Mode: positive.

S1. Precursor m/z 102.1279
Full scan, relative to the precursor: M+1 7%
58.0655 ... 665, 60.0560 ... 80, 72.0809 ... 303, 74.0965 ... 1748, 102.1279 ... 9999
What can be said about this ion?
Ion C6H16N+, likely [M+H]+ of C6H15N; structure open. Class: Organonitrogen compounds. RT = 270 s CE 30.
Ranked candidates for C6H15N [M+H]+: 45% Triethylamine, CCN(CC)CC; 55% something else
Peak formulas, by exact mass: 58.0655: C3H8N+ (loss of C3H8); 72.0809: C4H10N+ (loss of C2H6); 74.0965: C4H12N+ (loss of C2H4); 102.1279: C6H16N+ precursor

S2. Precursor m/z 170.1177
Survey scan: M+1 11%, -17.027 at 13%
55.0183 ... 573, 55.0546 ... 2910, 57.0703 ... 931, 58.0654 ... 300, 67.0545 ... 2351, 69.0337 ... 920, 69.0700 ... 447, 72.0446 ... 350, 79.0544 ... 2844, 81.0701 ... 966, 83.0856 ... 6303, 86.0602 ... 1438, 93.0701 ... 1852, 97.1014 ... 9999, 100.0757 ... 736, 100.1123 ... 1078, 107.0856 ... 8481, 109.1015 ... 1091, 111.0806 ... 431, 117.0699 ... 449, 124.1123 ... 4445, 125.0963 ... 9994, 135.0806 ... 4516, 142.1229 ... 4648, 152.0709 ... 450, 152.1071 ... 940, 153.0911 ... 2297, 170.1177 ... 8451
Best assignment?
Composition C9H16NO2+; not identified further. RT = 270 s CE 30.
Peak formulas, by exact mass: 55.0183: C3H3O+; 55.0546: C4H7+; 57.0703: C4H9+; 67.0545: C5H7+; 69.0337: C4H5O+; 69.0700: C5H9+; 79.0544: C6H7+ (loss of C3H9NO2); 81.0701: C6H9+ (loss of C3H7NO2); 83.0856: C6H11+ (loss of C3H5NO2); 86.0602: C4H8NO+ (loss of C5H8O); 93.0701: C7H9+ (loss of C2H7NO2); 97.1014: C7H13+ (loss of C2H3NO2); 100.0757: C5H10NO+ (loss of C4H6O); 100.1123: C6H14N+ (loss of C3H2O2); 107.0856: C8H11+ (loss of CH5NO2); 109.1015: C8H13+ (loss of CH3NO2); 111.0806: C7H11O+ (loss of C2H5NO); 117.0699: C9H9+ (loss of 2 H2O + NH3); 124.1123: C8H14N+ (loss of CH2O2); 125.0963: C8H13O+ (loss of CH3NO); 135.0806: C9H11O+ (loss of H2O + NH3); 142.1229: C8H16NO+ (loss of CO); 152.1071: C9H14NO+ (loss of H2O); 153.0911: C9H13O2+ (loss of NH3); 170.1177: C9H16NO2+ precursor

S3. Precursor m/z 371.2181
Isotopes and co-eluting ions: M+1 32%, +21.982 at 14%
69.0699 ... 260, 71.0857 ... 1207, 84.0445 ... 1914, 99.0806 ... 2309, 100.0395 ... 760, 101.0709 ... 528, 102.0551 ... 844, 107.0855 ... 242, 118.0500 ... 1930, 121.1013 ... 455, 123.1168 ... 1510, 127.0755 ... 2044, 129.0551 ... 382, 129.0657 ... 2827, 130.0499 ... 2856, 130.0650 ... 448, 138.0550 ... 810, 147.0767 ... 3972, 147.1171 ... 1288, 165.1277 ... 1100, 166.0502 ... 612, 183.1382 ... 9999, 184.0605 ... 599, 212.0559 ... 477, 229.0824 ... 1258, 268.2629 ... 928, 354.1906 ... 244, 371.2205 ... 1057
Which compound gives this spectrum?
Ion C18H31N2O6+, likely [M+H]+ of C18H30N2O6; structure open. Class: Carboxylic acids and derivatives. RT = 270 s CE 30.
Peak formulas, by exact mass: 71.0857: C5H11+; 84.0445: C4H6NO+; 99.0806: C6H11O+; 100.0395: C4H6NO2+; 101.0709: C4H9N2O+; 102.0551: C4H8NO2+; 118.0500: C4H8NO3+; 121.1013: C9H13+; 123.1168: C9H15+; 127.0755: C7H11O2+; 129.0657: C5H9N2O2+; 130.0499: C5H8NO3+; 130.0650: C9H8N+; 138.0550: C7H8NO2+; 147.0767: C5H11N2O3+; 147.1171: C11H15+; 165.1277: C11H17O+; 166.0502: C8H8NO3+; 183.1382: C11H19O2+; 184.0605: C8H10NO4+; 212.0559: C9H10NO5+; 229.0824: C9H13N2O5+; 371.2205: C18H31N2O6+ precursor

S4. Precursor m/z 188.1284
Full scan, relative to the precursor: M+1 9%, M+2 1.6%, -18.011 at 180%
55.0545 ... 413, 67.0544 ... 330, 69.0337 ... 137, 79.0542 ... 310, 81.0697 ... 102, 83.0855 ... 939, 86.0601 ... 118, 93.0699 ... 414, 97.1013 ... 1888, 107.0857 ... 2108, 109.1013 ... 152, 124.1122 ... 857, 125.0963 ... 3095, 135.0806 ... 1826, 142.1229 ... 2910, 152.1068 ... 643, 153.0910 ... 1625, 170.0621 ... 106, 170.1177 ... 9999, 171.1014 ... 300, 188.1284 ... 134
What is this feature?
Ion C9H18NO3+, likely [M+H]+ of C9H17NO3; structure open. Class: Fatty Acyls. RT = 271 s CE 30.
Ranked candidates for C9H17NO3 [M+H]+: 35% 9-amino-9-oxononanoic acid, NC(=O)CCCCCCCC(=O)O; 7% 8-amino-7-oxononanoic acid, CC(N)C(=O)CCCCCC(=O)O; 5% 8-amino-2-methyl-8-oxooctanoic acid, CC(CCCCCC(N)=O)C(=O)O; 53% something else
Peak formulas, by exact mass: 55.0545: C4H7+; 83.0855: C6H11+; 93.0699: C7H9+ (loss of C2H9NO3); 97.1013: C7H13+ (loss of C2H5NO3); 107.0857: C8H11+ (loss of CH7NO3); 124.1122: C8H14N+ (loss of CH2O2 + H2O); 125.0963: C8H13O+ (loss of CH5NO2); 135.0806: C9H11O+ (loss of 2 H2O + NH3); 142.1229: C8H16NO+ (loss of CH2O2); 152.1068: C9H14NO+ (loss of 2 H2O); 153.0910: C9H13O2+ (loss of H2O + NH3); 170.1177: C9H16NO2+ (loss of H2O); 188.1284: C9H18NO3+ precursor

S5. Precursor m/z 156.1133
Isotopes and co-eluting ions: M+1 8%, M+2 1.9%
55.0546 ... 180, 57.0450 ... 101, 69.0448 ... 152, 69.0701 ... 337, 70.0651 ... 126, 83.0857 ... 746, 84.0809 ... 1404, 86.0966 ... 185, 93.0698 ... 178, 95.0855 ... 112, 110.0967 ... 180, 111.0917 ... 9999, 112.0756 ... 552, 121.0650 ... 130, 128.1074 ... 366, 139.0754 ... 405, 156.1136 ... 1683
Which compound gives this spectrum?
Ion C7H14N3O+, likely [M+H]+ of C7H13N3O; structure open. Class: Carboxylic acids and derivatives. RT = 271 s CE 30.
Peak formulas, by exact mass: 83.0857: C6H11+ (loss of CH3N3O); 84.0809: C5H10N+ (loss of C2H4N2O); 111.0917: C6H11N2+ (loss of CH3NO); 112.0756: C6H10NO+ (loss of CH4N2); 156.1136: C7H14N3O+ precursor

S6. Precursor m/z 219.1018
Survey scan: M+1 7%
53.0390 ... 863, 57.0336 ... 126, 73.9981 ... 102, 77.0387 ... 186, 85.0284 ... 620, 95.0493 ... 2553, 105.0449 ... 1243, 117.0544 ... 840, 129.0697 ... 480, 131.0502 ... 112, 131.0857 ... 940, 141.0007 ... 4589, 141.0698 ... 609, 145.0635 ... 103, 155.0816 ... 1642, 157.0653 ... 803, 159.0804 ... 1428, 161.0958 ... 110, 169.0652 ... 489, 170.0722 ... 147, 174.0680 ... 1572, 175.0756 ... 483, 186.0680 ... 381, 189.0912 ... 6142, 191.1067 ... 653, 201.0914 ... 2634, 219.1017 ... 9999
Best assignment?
Composition C13H15O3+; not identified further. RT = 272 s CE 30.
Ranked candidates for C13H16O4 [M+H-H2O]+: 19% COc1cc(C2OCC3COCC32)ccc1O; 6% COc1cc(C23COCC2COC3)ccc1O; 75% something else
Peak formulas, by exact mass: 53.0390: C4H5+; 85.0284: C4H5O2+; 95.0493: C6H7O+; 117.0544: C5H9O3+; 129.0697: C10H9+ (loss of C3H6O3); 131.0857: C10H11+ (loss of C3H4O3); 141.0698: C11H9+ (loss of C2H6O3); 157.0653: C11H9O+ (loss of C2H6O2); 159.0804: C11H11O+ (loss of C2H4O2); 169.0652: C12H9O+ (loss of CH6O2); 174.0680: C11H10O2+•; 175.0756: C11H11O2+ (loss of C2H4O); 189.0912: C12H13O2+ (loss of CH2O); 191.1067: C12H15O2+ (loss of CO); 201.0914: C13H13O2+ (loss of H2O); 219.1017: C13H15O3+ precursor

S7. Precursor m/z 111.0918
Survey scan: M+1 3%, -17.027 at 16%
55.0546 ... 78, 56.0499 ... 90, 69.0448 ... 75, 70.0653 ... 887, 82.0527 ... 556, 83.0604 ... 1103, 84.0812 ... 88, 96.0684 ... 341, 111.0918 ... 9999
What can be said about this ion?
Composition C6H11N2+; not identified further. RT = 272 s CE 30.
Peak formulas, by exact mass: 55.0546: C4H7+ (loss of C2H4N2); 56.0499: C3H6N+ (loss of C3H5N); 69.0448: C3H5N2+ (loss of C3H6); 70.0653: C4H8N+ (loss of C2H3N); 83.0604: C4H7N2+ (loss of C2H4); 84.0812: C5H10N+ (loss of HCN); 111.0918: C6H11N2+ precursor

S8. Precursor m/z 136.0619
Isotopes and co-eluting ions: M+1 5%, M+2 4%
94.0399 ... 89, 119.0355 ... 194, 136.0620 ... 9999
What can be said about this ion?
Composition C5H6N5+; not identified further. RT = 272 s CE 30.
Peak formulas, by exact mass: 94.0399: C4H4N3+ (loss of CH2N2); 119.0355: C5H3N4+ (loss of NH3); 136.0620: C5H6N5+ precursor

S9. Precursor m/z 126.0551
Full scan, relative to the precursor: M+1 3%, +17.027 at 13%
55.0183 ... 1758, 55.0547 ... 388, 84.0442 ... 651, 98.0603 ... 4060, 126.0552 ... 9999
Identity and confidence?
Composition C6H8NO2+; not identified further. RT = 272 s CE 30.
Peak formulas, by exact mass: 55.0183: C3H3O+ (loss of C3H5NO); 55.0547: C4H7+ (loss of C2HNO2); 84.0442: C4H6NO+ (loss of C2H2O); 98.0603: C5H8NO+ (loss of CO); 126.0552: C6H8NO2+ precursor

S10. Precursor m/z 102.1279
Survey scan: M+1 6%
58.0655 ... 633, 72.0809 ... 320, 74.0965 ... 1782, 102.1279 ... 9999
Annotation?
Ion C6H16N+, likely [M+H]+ of C6H15N; structure open. Class: Organonitrogen compounds. RT = 273 s CE 30.
Ranked candidates for C6H15N [M+H]+: 45% Triethylamine, CCN(CC)CC; 55% something else
Peak formulas, by exact mass: 58.0655: C3H8N+ (loss of C3H8); 72.0809: C4H10N+ (loss of C2H6); 74.0965: C4H12N+ (loss of C2H4); 102.1279: C6H16N+ precursor

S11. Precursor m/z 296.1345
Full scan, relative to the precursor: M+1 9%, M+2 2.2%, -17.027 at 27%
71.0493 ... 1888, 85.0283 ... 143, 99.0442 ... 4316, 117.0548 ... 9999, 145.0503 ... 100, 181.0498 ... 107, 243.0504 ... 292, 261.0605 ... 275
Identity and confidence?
Composition C11H22NO8+; not identified further. RT = 273 s CE 30.
Peak formulas, by exact mass: 71.0493: C4H7O+; 99.0442: C5H7O2+; 117.0548: C5H9O3+

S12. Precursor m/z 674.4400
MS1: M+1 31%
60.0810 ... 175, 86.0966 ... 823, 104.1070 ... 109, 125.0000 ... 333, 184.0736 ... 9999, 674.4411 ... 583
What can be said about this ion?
Tentative composition C35H65NO9P+. Class: Glycerophospholipids. RT = 273 s CE 30.
Peak formulas, by exact mass: 86.0966: C5H12N+; 184.0736: C5H15NO4P+; 674.4411: C35H65NO9P+ precursor

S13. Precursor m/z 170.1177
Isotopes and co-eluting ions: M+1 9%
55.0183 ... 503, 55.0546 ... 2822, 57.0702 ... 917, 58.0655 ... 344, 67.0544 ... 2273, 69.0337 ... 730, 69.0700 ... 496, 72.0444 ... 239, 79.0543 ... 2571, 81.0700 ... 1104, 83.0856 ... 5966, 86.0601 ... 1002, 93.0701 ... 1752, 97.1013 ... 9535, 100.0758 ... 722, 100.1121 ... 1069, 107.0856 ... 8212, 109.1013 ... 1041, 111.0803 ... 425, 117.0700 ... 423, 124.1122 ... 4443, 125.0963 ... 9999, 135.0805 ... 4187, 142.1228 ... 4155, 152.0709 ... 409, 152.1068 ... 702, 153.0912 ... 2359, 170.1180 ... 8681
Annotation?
Composition C9H16NO2+; not identified further. RT = 273 s CE 30.
Peak formulas, by exact mass: 55.0183: C3H3O+; 55.0546: C4H7+; 57.0702: C4H9+; 67.0544: C5H7+; 69.0337: C4H5O+; 69.0700: C5H9+; 79.0543: C6H7+ (loss of C3H9NO2); 81.0700: C6H9+ (loss of C3H7NO2); 83.0856: C6H11+ (loss of C3H5NO2); 86.0601: C4H8NO+ (loss of C5H8O); 93.0701: C7H9+ (loss of C2H7NO2); 97.1013: C7H13+ (loss of C2H3NO2); 100.0758: C5H10NO+ (loss of C4H6O); 100.1121: C6H14N+ (loss of C3H2O2); 107.0856: C8H11+ (loss of CH5NO2); 109.1013: C8H13+ (loss of CH3NO2); 111.0803: C7H11O+ (loss of C2H5NO); 117.0700: C9H9+ (loss of 2 H2O + NH3); 124.1122: C8H14N+ (loss of CH2O2); 125.0963: C8H13O+ (loss of CH3NO); 135.0805: C9H11O+ (loss of H2O + NH3); 142.1228: C8H16NO+ (loss of CO); 152.1068: C9H14NO+ (loss of H2O); 153.0912: C9H13O2+ (loss of NH3); 170.1180: C9H16NO2+ precursor

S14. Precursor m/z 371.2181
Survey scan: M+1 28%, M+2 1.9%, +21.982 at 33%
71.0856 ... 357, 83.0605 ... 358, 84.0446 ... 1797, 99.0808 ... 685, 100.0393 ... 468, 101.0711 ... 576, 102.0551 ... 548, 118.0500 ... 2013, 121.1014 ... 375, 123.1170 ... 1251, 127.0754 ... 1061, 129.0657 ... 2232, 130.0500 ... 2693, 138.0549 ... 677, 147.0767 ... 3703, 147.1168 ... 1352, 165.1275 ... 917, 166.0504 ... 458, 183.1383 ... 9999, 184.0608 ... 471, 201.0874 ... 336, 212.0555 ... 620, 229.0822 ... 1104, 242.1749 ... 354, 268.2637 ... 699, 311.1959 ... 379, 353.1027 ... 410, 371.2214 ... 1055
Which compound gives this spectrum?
Ion C18H31N2O6+, likely [M+H]+ of C18H30N2O6; structure open. Class: Carboxylic acids and derivatives. RT = 274 s CE 30.
Peak formulas, by exact mass: 84.0446: C4H6NO+; 99.0808: C6H11O+; 100.0393: C4H6NO2+; 101.0711: C4H9N2O+; 102.0551: C4H8NO2+; 118.0500: C4H8NO3+; 123.1170: C9H15+; 127.0754: C7H11O2+; 129.0657: C5H9N2O2+; 130.0500: C5H8NO3+; 138.0549: C7H8NO2+; 147.0767: C5H11N2O3+; 147.1168: C11H15+; 165.1275: C11H17O+; 166.0504: C8H8NO3+; 183.1383: C11H19O2+; 184.0608: C8H10NO4+; 212.0555: C9H10NO5+; 229.0822: C9H13N2O5+; 371.2214: C18H31N2O6+ precursor

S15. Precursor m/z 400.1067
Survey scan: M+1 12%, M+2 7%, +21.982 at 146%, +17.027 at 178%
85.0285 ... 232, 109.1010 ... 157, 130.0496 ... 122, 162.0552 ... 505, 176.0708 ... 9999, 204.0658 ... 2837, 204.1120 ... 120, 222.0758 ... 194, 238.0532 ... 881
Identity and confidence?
Tentative composition C17H22NO8S+. RT = 274 s CE 30.
Peak formulas, by exact mass: 162.0552: C9H8NO2+; 176.0708: C10H10NO2+; 204.0658: C11H10NO3+; 238.0532: C11H12NO3S+

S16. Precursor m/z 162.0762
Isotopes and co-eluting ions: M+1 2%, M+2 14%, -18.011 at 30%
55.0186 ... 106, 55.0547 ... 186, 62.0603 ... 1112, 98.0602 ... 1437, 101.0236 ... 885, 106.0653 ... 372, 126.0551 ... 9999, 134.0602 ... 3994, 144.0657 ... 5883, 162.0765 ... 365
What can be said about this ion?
Ion C6H12NO4+, likely [M+H]+ of C6H11NO4; structure open. RT = 274 s CE 30.
Ranked candidates for C6H11NO4 [M+H]+: 10% 4-(2-aminoethoxy)-4-oxobutanoic acid, NCCOC(=O)CCC(=O)O; 7% 4-(2-hydroxyethylamino)-4-oxobutanoic acid, O=C(O)CCC(=O)NCCO; 83% something else
Peak formulas, by exact mass: 62.0603: C2H8NO+; 98.0602: C5H8NO+ (loss of CH2O2 + H2O); 101.0236: C4H5O3+ (loss of C2H7NO); 126.0551: C6H8NO2+ (loss of 2 H2O); 144.0657: C6H10NO3+ (loss of H2O); 162.0765: C6H12NO4+ precursor

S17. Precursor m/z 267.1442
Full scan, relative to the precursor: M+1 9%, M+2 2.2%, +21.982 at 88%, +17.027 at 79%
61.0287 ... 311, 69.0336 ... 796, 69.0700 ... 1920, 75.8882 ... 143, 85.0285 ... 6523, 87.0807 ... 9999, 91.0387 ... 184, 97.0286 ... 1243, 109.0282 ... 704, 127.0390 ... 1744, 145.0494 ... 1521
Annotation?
Ion C11H23O7+, likely [M+H]+ of C11H22O7; structure open. Class: Fatty Acyls. RT = 274 s CE 30.
Ranked candidates for C11H22O7 [M+H]+: 15% 2-(hydroxymethyl)-6-(4-hydroxypentoxy)oxane-3,4,5-triol, CC(O)CCCOC1OC(CO)C(O)C(O)C1O; 3% CC(CCO)COC1OC(CO)C(O)C(O)C1O (in silico); 82% something else
Peak formulas, by exact mass: 69.0336: C4H5O+; 69.0700: C5H9+; 85.0285: C4H5O2+; 87.0807: C5H11O+; 97.0286: C5H5O2+; 109.0282: C6H5O2+; 127.0390: C6H7O3+; 145.0494: C6H9O4+

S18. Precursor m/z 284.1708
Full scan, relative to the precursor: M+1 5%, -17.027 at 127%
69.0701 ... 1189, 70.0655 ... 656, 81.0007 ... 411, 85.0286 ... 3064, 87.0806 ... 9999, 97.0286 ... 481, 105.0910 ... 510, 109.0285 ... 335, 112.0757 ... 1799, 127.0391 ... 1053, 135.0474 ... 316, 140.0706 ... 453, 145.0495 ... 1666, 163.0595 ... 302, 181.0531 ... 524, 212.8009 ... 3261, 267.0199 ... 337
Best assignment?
Ion C11H26NO7+, likely [M+NH4]+ of C11H22O7; structure open. Class: Fatty Acyls. RT = 274 s CE 30.
Peak formulas, by exact mass: 69.0701: C5H9+; 85.0286: C4H5O2+; 87.0806: C5H11O+; 97.0286: C5H5O2+; 105.0910: C5H13O2+; 127.0391: C6H7O3+; 145.0495: C6H9O4+

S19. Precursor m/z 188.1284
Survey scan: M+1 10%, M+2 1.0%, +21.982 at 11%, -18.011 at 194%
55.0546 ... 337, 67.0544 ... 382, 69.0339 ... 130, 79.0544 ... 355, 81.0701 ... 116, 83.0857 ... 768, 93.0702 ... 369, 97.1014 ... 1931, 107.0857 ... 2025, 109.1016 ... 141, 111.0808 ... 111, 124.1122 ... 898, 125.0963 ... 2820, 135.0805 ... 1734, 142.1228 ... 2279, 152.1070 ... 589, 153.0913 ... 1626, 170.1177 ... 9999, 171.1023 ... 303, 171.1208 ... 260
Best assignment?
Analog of Azelaic acid (O=C(O)CCCCCCCC(=O)O); mass difference -0.9840, +HN -O. So [M+H]+ of C9H17NO3. Reads as O replaced by NH (such as acid to amide). Treat the relationship as a lead only. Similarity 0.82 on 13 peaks. RT = 275 s CE 30.
Peak formulas, by exact mass: 55.0546: C4H7+; 67.0544: C5H7+; 79.0544: C6H7+; 81.0701: C6H9+; 83.0857: C6H11+; 93.0702: C7H9+ (loss of C2H9NO3); 97.1014: C7H13+ (loss of C2H5NO3); 107.0857: C8H11+ (loss of CH7NO3); 109.1016: C8H13+ (loss of CH5NO3); 124.1122: C8H14N+ (loss of CH2O2 + H2O); 125.0963: C8H13O+ (loss of CH5NO2); 135.0805: C9H11O+ (loss of 2 H2O + NH3); 142.1228: C8H16NO+ (loss of CH2O2); 152.1070: C9H14NO+ (loss of 2 H2O); 153.0913: C9H13O2+ (loss of H2O + NH3); 170.1177: C9H16NO2+ (loss of H2O); 171.1023: C9H15O3+ (loss of NH3)

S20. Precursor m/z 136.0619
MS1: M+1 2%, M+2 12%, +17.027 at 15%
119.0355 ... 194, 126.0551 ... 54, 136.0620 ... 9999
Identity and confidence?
Composition C5H6N5+; not identified further. RT = 276 s CE 30.
Peak formulas, by exact mass: 119.0355: C5H3N4+ (loss of NH3); 136.0620: C5H6N5+ precursor

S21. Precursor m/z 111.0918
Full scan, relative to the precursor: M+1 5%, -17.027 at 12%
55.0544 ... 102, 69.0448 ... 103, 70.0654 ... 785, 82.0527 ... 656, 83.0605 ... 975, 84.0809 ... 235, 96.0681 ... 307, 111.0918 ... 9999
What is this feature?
Composition C6H11N2+; not identified further. RT = 276 s CE 30.
Peak formulas, by exact mass: 55.0544: C4H7+ (loss of C2H4N2); 69.0448: C3H5N2+ (loss of C3H6); 70.0654: C4H8N+ (loss of C2H3N); 83.0605: C4H7N2+ (loss of C2H4); 84.0809: C5H10N+ (loss of HCN); 111.0918: C6H11N2+ precursor

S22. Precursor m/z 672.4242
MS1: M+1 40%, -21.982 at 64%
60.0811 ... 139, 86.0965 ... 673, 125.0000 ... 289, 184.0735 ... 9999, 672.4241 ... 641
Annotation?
Composition C35H63NO9P+; not identified further. Class: Glycerophospholipids. RT = 276 s CE 30.
Peak formulas, by exact mass: 86.0965: C5H12N+; 184.0735: C5H15NO4P+; 672.4241: C35H63NO9P+ precursor

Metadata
Organism: Arabidopsis thaliana
Instrument: Thermo Q Exactive HF hybrid Orbitrap
Material: plant tissue
Method: HILIC amide, positive mode
Dataset: Arabidopsis Nit1 knockout metabolomics
Repository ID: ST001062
